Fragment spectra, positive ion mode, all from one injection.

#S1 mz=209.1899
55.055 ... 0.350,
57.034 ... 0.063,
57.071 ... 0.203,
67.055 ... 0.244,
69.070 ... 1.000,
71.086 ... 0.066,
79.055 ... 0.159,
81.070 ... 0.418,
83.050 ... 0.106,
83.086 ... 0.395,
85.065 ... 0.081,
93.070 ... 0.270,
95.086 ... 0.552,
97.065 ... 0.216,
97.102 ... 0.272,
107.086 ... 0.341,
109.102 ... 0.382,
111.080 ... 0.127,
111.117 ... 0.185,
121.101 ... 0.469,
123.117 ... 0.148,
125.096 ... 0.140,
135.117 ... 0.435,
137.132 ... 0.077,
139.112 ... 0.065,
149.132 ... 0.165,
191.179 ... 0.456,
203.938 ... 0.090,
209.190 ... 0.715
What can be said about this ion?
Composition C14H25O+; not identified further. Likely class: Fatty Acyls. Elutes at 729 s.
Assigned peaks: 209.190 C14H25O+ (precursor); 191.179 C14H23+; 149.132 C11H17+; 139.112 C9H15O+; 137.132 C10H17+; 135.117 C10H15+; 125.096 C8H13O+; 123.117 C9H15+; 121.101 C9H13+; 111.117 C8H15+; 111.080 C7H11O+; 109.102 C8H13+; 107.086 C8H11+; 97.102 C7H13+; 97.065 C6H9O+; 95.086 C7H11+; 93.070 C7H9+; 85.065 C5H9O+; 83.086 C6H11+; 83.050 C5H7O+; 81.070 C6H9+; 79.055 C6H7+; 71.086 C5H11+; 69.070 C5H9+; 67.055 C5H7+; 57.071 C4H9+; 57.034 C3H5O+; 55.055 C4H7+

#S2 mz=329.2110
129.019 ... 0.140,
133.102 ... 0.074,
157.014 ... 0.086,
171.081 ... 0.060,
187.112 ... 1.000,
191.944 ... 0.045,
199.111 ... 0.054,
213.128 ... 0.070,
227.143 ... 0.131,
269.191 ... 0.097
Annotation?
Composition C21H29O3+; not identified further. Likely class: Prenol lipids. Elutes at 730 s.
Assigned peaks: 269.191 C19H25O+; 227.143 C16H19O+; 213.128 C15H17O+; 199.111 C14H15O+; 187.112 C13H15O+; 171.081 C12H11O+; 133.102 C10H13+

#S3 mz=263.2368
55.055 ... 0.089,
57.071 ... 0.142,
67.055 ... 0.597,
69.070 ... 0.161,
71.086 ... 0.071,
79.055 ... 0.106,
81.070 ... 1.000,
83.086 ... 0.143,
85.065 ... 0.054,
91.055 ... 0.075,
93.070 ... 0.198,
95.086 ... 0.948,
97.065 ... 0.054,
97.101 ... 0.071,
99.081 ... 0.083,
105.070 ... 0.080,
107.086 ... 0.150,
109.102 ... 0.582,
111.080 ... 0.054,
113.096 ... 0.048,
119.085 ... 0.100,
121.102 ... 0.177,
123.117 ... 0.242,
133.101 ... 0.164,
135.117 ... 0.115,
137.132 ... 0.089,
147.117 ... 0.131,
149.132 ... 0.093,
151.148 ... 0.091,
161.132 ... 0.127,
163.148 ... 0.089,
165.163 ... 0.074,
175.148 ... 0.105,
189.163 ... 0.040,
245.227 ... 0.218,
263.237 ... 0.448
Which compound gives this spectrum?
Composition C18H31O+; not identified further. Likely class: Fatty Acyls. Elutes at 733 s.
Assigned peaks: 263.237 C18H31O+ (precursor); 245.227 C18H29+; 175.148 C13H19+; 165.163 C12H21+; 163.148 C12H19+; 161.132 C12H17+; 151.148 C11H19+; 149.132 C11H17+; 147.117 C11H15+; 137.132 C10H17+; 135.117 C10H15+; 133.101 C10H13+; 123.117 C9H15+; 121.102 C9H13+; 119.085 C9H11+; 113.096 C7H13O+; 111.080 C7H11O+; 109.102 C8H13+; 107.086 C8H11+; 105.070 C8H9+; 99.081 C6H11O+; 97.101 C7H13+; 97.065 C6H9O+; 95.086 C7H11+; 93.070 C7H9+; 91.055 C7H7+; 85.065 C5H9O+; 83.086 C6H11+; 81.070 C6H9+; 79.055 C6H7+; 71.086 C5H11+; 69.070 C5H9+; 67.055 C5H7+; 57.071 C4H9+; 55.055 C4H7+

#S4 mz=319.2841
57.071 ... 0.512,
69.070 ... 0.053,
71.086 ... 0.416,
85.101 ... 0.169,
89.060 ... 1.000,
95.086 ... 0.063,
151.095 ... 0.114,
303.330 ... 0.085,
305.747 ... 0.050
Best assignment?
[M+H]+ of Triethylene Glycol Monododecyl Ether (C18H38O4); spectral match. CCCCCCCCCCCCOCCOCCOCCO The spectrum does not place double bonds or branches. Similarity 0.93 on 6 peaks. Elutes at 733 s.
Assigned peaks: 85.101 C6H13+; 71.086 C5H11+; 69.070 C5H9+; 57.071 C4H9+

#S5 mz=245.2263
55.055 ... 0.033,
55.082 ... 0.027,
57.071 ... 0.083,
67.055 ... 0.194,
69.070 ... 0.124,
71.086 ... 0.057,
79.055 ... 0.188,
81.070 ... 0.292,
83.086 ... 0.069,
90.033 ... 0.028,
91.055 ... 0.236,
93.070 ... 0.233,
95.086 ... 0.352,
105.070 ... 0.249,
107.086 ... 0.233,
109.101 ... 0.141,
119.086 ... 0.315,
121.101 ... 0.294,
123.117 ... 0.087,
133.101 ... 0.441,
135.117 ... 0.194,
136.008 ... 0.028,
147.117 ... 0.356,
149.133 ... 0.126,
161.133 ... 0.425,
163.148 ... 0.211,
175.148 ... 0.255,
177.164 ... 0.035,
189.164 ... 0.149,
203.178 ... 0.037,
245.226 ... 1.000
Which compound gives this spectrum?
Composition C18H29+; not identified further. Elutes at 733 s.
Assigned peaks: 245.226 C18H29+ (precursor); 189.164 C14H21+; 177.164 C13H21+; 175.148 C13H19+; 163.148 C12H19+; 161.133 C12H17+; 149.133 C11H17+; 147.117 C11H15+; 135.117 C10H15+; 133.101 C10H13+; 123.117 C9H15+; 121.101 C9H13+; 119.086 C9H11+; 109.101 C8H13+; 107.086 C8H11+; 105.070 C8H9+; 95.086 C7H11+; 93.070 C7H9+; 91.055 C7H7+; 83.086 C6H11+; 81.070 C6H9+; 79.055 C6H7+; 71.086 C5H11+; 69.070 C5H9+; 67.055 C5H7+; 57.071 C4H9+; 55.055 C4H7+
Possible structures for C18H30O [M+H-H2O]+ (probability): octadeca-7,9,12,15-tetraen-6-ol, CCC=CCC=CCC=CC=CC(O)CCCCC 0.38; octadeca-3,6,10,12-tetraen-9-ol, CCC=CCC=CCC(O)C=CC=CCCCCC 0.06; octadeca-4,6,9,12-tetraen-3-ol, CCCCCC=CCC=CCC=CC=CC(O)CC 0.04; other 0.52

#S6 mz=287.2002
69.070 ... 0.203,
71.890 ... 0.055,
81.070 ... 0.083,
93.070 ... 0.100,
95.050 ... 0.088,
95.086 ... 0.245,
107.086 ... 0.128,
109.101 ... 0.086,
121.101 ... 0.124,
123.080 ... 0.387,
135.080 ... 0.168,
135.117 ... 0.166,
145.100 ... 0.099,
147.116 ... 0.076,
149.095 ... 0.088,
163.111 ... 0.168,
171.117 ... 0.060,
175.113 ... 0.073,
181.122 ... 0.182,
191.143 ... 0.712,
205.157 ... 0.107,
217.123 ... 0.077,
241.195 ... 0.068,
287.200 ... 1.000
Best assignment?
Composition C19H27O2+; not identified further. Elutes at 736 s.
Assigned peaks: 287.200 C19H27O2+ (precursor); 241.195 C18H25+; 217.123 C14H17O2+; 191.143 C13H19O+; 181.122 C11H17O2+; 175.113 C12H15O+; 171.117 C13H15+; 163.111 C11H15O+; 135.117 C10H15+; 135.080 C9H11O+; 123.080 C8H11O+; 121.101 C9H13+; 109.101 C8H13+; 107.086 C8H11+; 95.086 C7H11+; 95.050 C6H7O+; 93.070 C7H9+; 81.070 C6H9+; 69.070 C5H9+

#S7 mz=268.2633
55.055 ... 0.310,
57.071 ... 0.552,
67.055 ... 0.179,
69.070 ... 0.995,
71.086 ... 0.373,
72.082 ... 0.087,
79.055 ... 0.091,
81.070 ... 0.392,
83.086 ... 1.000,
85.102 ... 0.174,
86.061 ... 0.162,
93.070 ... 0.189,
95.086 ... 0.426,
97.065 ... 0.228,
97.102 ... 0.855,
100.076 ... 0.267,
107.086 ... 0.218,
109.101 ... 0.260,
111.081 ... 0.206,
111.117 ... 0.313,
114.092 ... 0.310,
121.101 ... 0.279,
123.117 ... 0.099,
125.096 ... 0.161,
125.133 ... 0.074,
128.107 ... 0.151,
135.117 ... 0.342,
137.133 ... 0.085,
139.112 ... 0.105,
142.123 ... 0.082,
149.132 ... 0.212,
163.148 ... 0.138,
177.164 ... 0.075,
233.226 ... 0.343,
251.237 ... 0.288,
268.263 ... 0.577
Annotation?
Level 3: related to FA 18:1 amide, with -CH2 (-14.0157 Da). So [M+H]+ of C17H33NO. Most simply one CH2 fewer (demethylated form or lower homolog), position undetermined. Elutes at 740 s.
Assigned peaks: 268.263 C17H34NO+ (precursor); 251.237 C17H31O+; 233.226 C17H29+; 142.123 C8H16NO+; 139.112 C9H15O+; 137.133 C10H17+; 135.117 C10H15+; 128.107 C7H14NO+; 125.133 C9H17+; 125.096 C8H13O+; 123.117 C9H15+; 121.101 C9H13+; 114.092 C6H12NO+; 111.117 C8H15+; 111.081 C7H11O+; 109.101 C8H13+; 107.086 C8H11+; 100.076 C5H10NO+; 97.102 C7H13+; 97.065 C6H9O+; 95.086 C7H11+; 93.070 C7H9+; 86.061 C4H8NO+; 85.102 C6H13+; 83.086 C6H11+; 81.070 C6H9+; 79.055 C6H7+; 72.082 C4H10N+; 71.086 C5H11+; 69.070 C5H9+; 67.055 C5H7+; 57.071 C4H9+; 55.055 C4H7+

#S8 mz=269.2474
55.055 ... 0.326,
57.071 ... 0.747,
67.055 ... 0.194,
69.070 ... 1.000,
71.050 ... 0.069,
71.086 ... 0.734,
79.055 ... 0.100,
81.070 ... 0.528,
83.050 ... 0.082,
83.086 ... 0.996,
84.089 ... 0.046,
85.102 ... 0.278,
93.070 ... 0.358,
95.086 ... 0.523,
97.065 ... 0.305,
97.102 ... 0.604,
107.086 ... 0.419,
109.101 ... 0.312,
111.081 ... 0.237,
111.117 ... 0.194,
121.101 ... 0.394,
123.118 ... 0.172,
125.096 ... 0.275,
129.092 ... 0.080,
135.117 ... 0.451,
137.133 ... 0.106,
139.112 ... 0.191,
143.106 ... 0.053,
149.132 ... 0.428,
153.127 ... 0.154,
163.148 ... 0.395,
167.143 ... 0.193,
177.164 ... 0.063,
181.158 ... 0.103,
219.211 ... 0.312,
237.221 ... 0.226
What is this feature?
Composition C17H33O2+; not identified further. Likely class: Fatty Acyls. Elutes at 746 s.
Assigned peaks: 237.221 C16H29O+; 219.211 C16H27+; 181.158 C12H21O+; 167.143 C11H19O+; 153.127 C10H17O+; 143.106 C8H15O2+; 139.112 C9H15O+; 137.133 C10H17+; 135.117 C10H15+; 129.092 C7H13O2+; 125.096 C8H13O+; 123.118 C9H15+; 121.101 C9H13+; 111.117 C8H15+; 111.081 C7H11O+; 109.101 C8H13+; 107.086 C8H11+; 97.102 C7H13+; 97.065 C6H9O+; 95.086 C7H11+; 93.070 C7H9+; 85.102 C6H13+; 83.086 C6H11+; 83.050 C5H7O+; 81.070 C6H9+; 79.055 C6H7+; 71.086 C5H11+; 71.050 C4H7O+; 69.070 C5H9+; 67.055 C5H7+; 57.071 C4H9+; 55.055 C4H7+
Possible structures for C17H34O3 [M+H-H2O]+ (probability): methyl 7-hydroxyhexadecanoate, CCCCCCCCCC(O)CCCCCC(=O)OC 0.07; methyl 10-hydroxyhexadecanoate, CCCCCCC(O)CCCCCCCCC(=O)OC 0.07; methyl 8-hydroxyhexadecanoate, CCCCCCCCC(O)CCCCCCC(=O)OC 0.06; methyl 6-hydroxyhexadecanoate, CCCCCCCCCCC(O)CCCCC(=O)OC 0.05; methyl 9-hydroxyhexadecanoate, CCCCCCCC(O)CCCCCCCC(=O)OC 0.03; other 0.72

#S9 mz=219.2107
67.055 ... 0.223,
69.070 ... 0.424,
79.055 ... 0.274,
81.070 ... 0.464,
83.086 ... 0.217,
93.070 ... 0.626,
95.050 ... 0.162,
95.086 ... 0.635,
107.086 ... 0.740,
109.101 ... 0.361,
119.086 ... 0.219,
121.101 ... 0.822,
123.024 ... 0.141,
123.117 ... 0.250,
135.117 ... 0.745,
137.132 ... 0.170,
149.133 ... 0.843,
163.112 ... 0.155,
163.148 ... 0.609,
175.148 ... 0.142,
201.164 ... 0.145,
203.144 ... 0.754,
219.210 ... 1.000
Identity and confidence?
Composition C16H27+; not identified further. Elutes at 748 s.
Assigned peaks: 219.210 C16H27+ (precursor); 175.148 C13H19+; 163.148 C12H19+; 149.133 C11H17+; 137.132 C10H17+; 135.117 C10H15+; 123.117 C9H15+; 121.101 C9H13+; 119.086 C9H11+; 109.101 C8H13+; 107.086 C8H11+; 95.086 C7H11+; 93.070 C7H9+; 83.086 C6H11+; 81.070 C6H9+; 79.055 C6H7+; 69.070 C5H9+; 67.055 C5H7+

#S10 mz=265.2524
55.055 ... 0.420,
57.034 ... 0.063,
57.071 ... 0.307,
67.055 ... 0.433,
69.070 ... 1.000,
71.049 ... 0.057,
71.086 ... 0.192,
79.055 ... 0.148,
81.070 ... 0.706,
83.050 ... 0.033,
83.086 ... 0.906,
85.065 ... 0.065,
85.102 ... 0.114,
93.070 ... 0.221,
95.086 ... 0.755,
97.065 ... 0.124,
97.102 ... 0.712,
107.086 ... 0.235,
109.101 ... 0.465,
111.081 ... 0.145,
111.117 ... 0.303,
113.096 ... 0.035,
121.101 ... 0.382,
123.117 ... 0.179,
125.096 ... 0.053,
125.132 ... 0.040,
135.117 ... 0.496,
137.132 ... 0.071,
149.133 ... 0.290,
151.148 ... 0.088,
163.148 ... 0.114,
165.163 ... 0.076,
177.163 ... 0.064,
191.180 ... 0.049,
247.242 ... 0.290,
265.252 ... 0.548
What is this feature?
Composition C18H33O+; not identified further. Likely class: Fatty Acyls. Elutes at 752 s.
Assigned peaks: 265.252 C18H33O+ (precursor); 247.242 C18H31+; 191.180 C14H23+; 165.163 C12H21+; 163.148 C12H19+; 151.148 C11H19+; 149.133 C11H17+; 137.132 C10H17+; 135.117 C10H15+; 125.096 C8H13O+; 123.117 C9H15+; 121.101 C9H13+; 111.117 C8H15+; 111.081 C7H11O+; 109.101 C8H13+; 107.086 C8H11+; 97.102 C7H13+; 97.065 C6H9O+; 95.086 C7H11+; 93.070 C7H9+; 85.102 C6H13+; 85.065 C5H9O+; 83.086 C6H11+; 81.070 C6H9+; 79.055 C6H7+; 71.086 C5H11+; 71.049 C4H7O+; 69.070 C5H9+; 67.055 C5H7+; 57.071 C4H9+; 57.034 C3H5O+; 55.055 C4H7+

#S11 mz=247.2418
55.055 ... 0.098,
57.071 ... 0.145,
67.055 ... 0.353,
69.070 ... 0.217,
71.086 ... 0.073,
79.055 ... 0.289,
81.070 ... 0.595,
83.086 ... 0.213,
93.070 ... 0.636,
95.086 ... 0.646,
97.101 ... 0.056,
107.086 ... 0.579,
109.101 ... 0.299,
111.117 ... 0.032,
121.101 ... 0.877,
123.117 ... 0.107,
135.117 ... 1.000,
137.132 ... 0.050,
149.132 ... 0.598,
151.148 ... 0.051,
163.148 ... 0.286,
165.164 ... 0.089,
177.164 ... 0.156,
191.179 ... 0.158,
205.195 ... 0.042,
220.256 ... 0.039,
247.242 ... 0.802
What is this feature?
Composition C18H31+; not identified further. Elutes at 753 s.
Assigned peaks: 247.242 C18H31+ (precursor); 205.195 C15H25+; 191.179 C14H23+; 177.164 C13H21+; 165.164 C12H21+; 163.148 C12H19+; 151.148 C11H19+; 149.132 C11H17+; 137.132 C10H17+; 135.117 C10H15+; 123.117 C9H15+; 121.101 C9H13+; 109.101 C8H13+; 107.086 C8H11+; 97.101 C7H13+; 95.086 C7H11+; 93.070 C7H9+; 83.086 C6H11+; 81.070 C6H9+; 79.055 C6H7+; 71.086 C5H11+; 69.070 C5H9+; 67.055 C5H7+; 57.071 C4H9+; 55.055 C4H7+

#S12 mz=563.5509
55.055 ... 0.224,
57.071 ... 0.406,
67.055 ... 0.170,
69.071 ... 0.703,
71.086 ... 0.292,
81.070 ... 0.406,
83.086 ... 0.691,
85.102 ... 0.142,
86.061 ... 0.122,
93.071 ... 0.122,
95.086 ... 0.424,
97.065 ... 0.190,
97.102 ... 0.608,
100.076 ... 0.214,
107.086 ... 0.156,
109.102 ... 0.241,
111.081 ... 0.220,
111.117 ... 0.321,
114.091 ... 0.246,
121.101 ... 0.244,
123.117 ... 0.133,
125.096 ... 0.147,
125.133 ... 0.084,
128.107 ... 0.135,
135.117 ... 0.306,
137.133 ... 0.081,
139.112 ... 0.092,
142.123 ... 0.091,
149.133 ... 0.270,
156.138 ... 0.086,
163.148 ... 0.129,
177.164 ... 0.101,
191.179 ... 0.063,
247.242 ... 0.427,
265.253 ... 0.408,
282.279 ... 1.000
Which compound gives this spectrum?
Composition C36H71N2O2+; not identified further. Likely class: Fatty Acyls. Elutes at 755 s.
Assigned peaks: 282.279 C18H36NO+; 265.253 C18H33O+; 247.242 C18H31+; 191.179 C14H23+; 177.164 C13H21+; 163.148 C12H19+; 156.138 C9H18NO+; 149.133 C11H17+; 142.123 C8H16NO+; 139.112 C9H15O+; 137.133 C10H17+; 135.117 C10H15+; 128.107 C7H14NO+; 125.133 C9H17+; 125.096 C8H13O+; 123.117 C9H15+; 121.101 C9H13+; 114.091 C6H12NO+; 111.117 C8H15+; 111.081 C7H11O+; 109.102 C8H13+; 107.086 C8H11+; 100.076 C5H10NO+; 97.102 C7H13+; 97.065 C6H9O+; 95.086 C7H11+; 93.071 C7H9+; 86.061 C4H8NO+; 85.102 C6H13+; 83.086 C6H11+; 81.070 C6H9+; 71.086 C5H11+; 69.071 C5H9+; 67.055 C5H7+; 57.071 C4H9+; 55.055 C4H7+

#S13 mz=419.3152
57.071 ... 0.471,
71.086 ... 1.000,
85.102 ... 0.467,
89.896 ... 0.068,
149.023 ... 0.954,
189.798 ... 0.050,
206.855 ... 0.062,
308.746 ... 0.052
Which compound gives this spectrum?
No annotation. Elutes at 755 s.

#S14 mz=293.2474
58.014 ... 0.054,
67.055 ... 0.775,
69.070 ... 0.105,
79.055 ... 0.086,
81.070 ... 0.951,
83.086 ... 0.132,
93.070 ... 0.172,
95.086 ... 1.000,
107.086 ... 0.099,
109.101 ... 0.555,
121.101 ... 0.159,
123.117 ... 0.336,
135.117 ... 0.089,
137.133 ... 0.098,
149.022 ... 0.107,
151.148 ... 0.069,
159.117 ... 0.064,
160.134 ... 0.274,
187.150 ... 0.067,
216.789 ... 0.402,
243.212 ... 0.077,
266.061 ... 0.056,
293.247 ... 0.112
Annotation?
Composition C19H33O2+; not identified further. Likely class: Fatty Acyls. Elutes at 777 s.
Assigned peaks: 293.247 C19H33O2+ (precursor); 243.212 C18H27+; 159.117 C12H15+; 151.148 C11H19+; 137.133 C10H17+; 135.117 C10H15+; 123.117 C9H15+; 121.101 C9H13+; 109.101 C8H13+; 107.086 C8H11+; 95.086 C7H11+; 93.070 C7H9+; 83.086 C6H11+; 81.070 C6H9+; 79.055 C6H7+; 69.070 C5H9+; 67.055 C5H7+

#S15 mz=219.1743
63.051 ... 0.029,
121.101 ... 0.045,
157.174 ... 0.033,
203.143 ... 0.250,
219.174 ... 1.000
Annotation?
Composition C15H23O+; not identified further. Elutes at 778 s.
Assigned peaks: 219.174 C15H23O+ (precursor); 203.143 C14H19O+; 121.101 C9H13+
Possible structures for C15H22O [M+H]+ (probability): 2-[1-methyl-2,4-bis(prop-1-en-2-yl)cyclohexyl]ethenone, C=C(C)C1CCC(C)(C=C=O)C(C(=C)C)C1 0.07; 2,2,3,4,5,6,7-heptamethyl-4H-1-benzofuran, CC1=C2OC(C)(C)C(C)=C2C(C)C(C)=C1C 0.06; Turmerone, CC(C)=CC(=O)CC(C)C1=CCC(C)=CC1 0.04; other 0.83

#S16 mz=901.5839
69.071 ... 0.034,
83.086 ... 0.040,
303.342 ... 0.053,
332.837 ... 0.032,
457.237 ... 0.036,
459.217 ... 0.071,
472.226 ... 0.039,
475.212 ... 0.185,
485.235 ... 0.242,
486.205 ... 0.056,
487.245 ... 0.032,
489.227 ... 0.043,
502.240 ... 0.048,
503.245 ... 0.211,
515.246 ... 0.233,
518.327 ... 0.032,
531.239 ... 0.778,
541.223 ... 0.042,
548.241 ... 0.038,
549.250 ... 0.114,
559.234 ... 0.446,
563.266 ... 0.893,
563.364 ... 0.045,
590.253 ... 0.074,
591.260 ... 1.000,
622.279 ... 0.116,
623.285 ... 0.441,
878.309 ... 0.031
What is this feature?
Ion C56H77N4O6+, likely [M+H]+ of C56H76N4O6; structure open. Likely class: Tetrapyrroles and derivatives. Elutes at 797 s.
Assigned peaks: 622.279 C36H38N4O6+•; 591.260 C35H35N4O5+; 563.364 C38H47N2O2+; 563.266 C34H35N4O4+; 559.234 C34H31N4O4+; 549.250 C33H33N4O4+; 531.239 C33H31N4O3+; 515.246 C33H31N4O2+; 502.240 C34H32NO3+; 485.235 C32H29N4O+; 475.212 C29H31O6+; 459.217 C29H31O5+

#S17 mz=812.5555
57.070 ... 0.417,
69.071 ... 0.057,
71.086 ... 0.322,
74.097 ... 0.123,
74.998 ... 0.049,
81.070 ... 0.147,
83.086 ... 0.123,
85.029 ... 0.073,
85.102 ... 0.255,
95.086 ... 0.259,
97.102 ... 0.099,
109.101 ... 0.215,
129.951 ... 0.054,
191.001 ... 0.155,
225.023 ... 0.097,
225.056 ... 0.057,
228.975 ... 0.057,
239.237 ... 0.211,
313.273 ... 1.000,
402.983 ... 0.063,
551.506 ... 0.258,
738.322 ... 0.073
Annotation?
Composition C41H82NO12S+; not identified further. Likely class: Glycerolipids. Elutes at 800 s.
Assigned peaks: 551.506 C35H67O4+; 313.273 C19H37O3+; 239.237 C16H31O+; 225.056 C14H9O3+; 191.001 C6H7O5S+; 109.101 C8H13+; 97.102 C7H13+; 95.086 C7H11+; 85.102 C6H13+; 85.029 C4H5O2+; 83.086 C6H11+; 81.070 C6H9+; 71.086 C5H11+; 69.071 C5H9+; 57.070 C4H9+

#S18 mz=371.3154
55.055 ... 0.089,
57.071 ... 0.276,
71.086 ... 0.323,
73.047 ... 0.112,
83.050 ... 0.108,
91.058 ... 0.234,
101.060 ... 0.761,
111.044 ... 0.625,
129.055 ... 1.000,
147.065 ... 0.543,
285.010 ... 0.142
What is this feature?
[M+H]+, C22H42O4, CCC(CCCC)COC(=O)CCCCC(=O)OCC(CC)CCCC, Di(2-ethylhexyl) adipate [level 2]. Belongs to Lipids and lipid-like molecules / Fatty Acyls. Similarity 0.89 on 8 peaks. Elutes at 815 s.
Assigned peaks: 147.065 C6H11O4+; 129.055 C6H9O3+; 111.044 C6H7O2+; 101.060 C5H9O2+; 83.050 C5H7O+; 71.086 C5H11+; 57.071 C4H9+; 55.055 C4H7+

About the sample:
Sample origin: Calothrix sp. PCC 6303
Mass spectrometer: Q Exactive HF
This injection: material: culture supernatant; setting: shaking flask culture; extract: solid phase extraction
Title: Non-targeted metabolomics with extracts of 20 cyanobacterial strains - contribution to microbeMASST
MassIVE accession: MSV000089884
